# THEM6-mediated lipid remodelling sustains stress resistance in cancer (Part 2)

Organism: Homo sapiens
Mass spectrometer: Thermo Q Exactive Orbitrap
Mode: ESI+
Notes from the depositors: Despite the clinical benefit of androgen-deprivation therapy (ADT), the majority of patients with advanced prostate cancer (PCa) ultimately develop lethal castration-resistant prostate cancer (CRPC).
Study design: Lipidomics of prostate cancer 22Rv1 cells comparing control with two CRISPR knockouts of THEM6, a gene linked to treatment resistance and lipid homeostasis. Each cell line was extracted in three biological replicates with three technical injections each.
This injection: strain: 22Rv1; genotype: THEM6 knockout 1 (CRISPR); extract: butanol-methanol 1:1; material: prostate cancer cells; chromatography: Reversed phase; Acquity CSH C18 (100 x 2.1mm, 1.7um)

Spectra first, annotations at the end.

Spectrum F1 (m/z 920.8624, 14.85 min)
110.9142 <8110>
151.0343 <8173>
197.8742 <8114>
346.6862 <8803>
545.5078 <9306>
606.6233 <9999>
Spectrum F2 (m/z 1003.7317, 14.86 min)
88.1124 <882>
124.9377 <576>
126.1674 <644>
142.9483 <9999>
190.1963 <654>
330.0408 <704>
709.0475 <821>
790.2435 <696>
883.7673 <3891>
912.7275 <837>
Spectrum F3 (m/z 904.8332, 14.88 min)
81.0700 <574> <C6H9+>
83.0857 <553> <C6H11+>
95.0857 <825> <C7H11+>
97.1013 <563> <C7H13+>
109.1014 <472> <C8H13+>
123.1171 <315>
135.1171 <371>
265.2527 <915> <C18H33O+>
577.5197 <1996> <C37H69O4+>
603.5351 <4873> <C39H71O4+>
605.5508 <9999> <C39H73O4+>
631.5667 <1421> <C41H75O4+>
633.5789 <335>

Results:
F1 (920.8624): No confident match or formula.
F2 (1003.7317): Unknown.
F3 (904.8332): Level 3: TG 54:2 | C57H106O6 | [M+NH4]+.
